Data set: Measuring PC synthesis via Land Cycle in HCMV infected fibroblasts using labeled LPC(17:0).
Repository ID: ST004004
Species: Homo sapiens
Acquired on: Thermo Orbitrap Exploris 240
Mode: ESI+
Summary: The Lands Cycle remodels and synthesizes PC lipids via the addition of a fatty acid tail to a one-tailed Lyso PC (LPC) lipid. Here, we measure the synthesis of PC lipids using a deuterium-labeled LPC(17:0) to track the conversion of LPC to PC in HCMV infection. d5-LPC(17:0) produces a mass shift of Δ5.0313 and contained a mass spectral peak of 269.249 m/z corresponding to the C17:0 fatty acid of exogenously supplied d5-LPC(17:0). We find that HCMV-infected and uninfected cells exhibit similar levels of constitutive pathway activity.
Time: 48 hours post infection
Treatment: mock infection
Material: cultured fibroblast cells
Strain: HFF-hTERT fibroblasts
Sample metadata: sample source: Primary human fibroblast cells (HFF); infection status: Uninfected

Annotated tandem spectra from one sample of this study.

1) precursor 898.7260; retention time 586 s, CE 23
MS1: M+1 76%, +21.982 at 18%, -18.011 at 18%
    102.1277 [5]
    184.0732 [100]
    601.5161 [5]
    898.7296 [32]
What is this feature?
phosphatidylcholine; PC 44:2; C52H100NO8P; [M+H]+. Sum composition; the individual chains are not resolved.
Fragment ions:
- 898.7296: C52H101NO8P+ (precursor)
- 184.0732: C5H15NO4P+
- 102.1277: C6H16N+

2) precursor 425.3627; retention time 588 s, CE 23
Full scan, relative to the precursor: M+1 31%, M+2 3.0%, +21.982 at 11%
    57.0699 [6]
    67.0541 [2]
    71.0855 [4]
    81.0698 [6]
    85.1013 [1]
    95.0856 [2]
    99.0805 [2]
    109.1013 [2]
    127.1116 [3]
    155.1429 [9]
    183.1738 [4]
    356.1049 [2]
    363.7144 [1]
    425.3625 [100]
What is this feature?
The ion is C26H49O4+. Possibly formed in the source.
Fragment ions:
- 425.3625: C26H49O4+ (precursor)
- 183.1738: C12H23O+
- 155.1429: C10H19O+
- 127.1116: C8H15O+
- 109.1013: C8H13+
- 99.0805: C6H11O+
- 95.0856: C7H11+
- 85.1013: C6H13+
- 81.0698: C6H9+
- 71.0855: C5H11+
- 67.0541: C5H7+
- 57.0699: C4H9+

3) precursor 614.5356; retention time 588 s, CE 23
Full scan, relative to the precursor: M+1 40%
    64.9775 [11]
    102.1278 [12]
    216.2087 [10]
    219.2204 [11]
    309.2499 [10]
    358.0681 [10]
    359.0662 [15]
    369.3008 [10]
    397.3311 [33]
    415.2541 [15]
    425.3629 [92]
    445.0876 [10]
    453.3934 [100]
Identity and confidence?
Likely formula C36H68O6 ([M+NH4]+, ion C36H72NO6+). Class: Glycerolipids.
Fragment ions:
- 453.3934: C28H53O4+
- 425.3629: C26H49O4+
- 397.3311: C24H45O4+
- 369.3008: C22H41O4+

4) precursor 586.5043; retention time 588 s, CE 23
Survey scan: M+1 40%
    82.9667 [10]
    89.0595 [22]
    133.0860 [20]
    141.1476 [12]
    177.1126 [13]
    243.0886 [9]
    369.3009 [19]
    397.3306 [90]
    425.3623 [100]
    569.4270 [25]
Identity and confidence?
Tentative composition C34H68NO6+.
Fragment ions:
- 425.3623: C26H49O4+
- 397.3306: C24H45O4+

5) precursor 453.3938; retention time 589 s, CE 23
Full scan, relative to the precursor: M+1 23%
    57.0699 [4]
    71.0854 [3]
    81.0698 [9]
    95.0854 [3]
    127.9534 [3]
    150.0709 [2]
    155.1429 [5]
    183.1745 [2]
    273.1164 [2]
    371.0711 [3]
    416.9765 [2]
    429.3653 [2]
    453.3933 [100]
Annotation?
The ion is C28H53O4+.
Fragment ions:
- 453.3933: C28H53O4+ (precursor)
- 183.1745: C12H23O+
- 155.1429: C10H19O+
- 95.0854: C7H11+
- 81.0698: C6H9+
- 71.0854: C5H11+
- 57.0699: C4H9+

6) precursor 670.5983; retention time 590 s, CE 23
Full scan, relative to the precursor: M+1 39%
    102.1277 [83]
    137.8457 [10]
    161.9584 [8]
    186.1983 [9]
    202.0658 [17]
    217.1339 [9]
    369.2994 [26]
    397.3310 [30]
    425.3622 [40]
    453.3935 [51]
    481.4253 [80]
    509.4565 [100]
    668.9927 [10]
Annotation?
The ion is C40H80NO6+. Class: Glycerolipids.
Fragment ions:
- 509.4565: C32H61O4+
- 481.4253: C30H57O4+
- 453.3935: C28H53O4+
- 425.3622: C26H49O4+
- 397.3310: C24H45O4+
- 369.2994: C22H41O4+

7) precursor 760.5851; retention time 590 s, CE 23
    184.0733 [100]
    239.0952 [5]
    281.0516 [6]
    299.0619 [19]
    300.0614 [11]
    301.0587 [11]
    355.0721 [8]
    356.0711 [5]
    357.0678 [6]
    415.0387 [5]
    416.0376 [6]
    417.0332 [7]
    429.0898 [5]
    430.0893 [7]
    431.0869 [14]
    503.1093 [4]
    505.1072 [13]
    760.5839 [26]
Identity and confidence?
Likely formula C42H82NO8P ([M+H]+, ion C42H83NO8P+).
Fragment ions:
- 760.5839: C42H83NO8P+ (precursor)
- 184.0733: C5H15NO4P+

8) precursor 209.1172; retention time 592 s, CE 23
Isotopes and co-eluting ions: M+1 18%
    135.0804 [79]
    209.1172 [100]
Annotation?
The ion is C12H17O3+.
Fragment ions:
- 209.1172: C12H17O3+ (precursor)
- 135.0804: C9H11O+ (C3H6O2 lost)
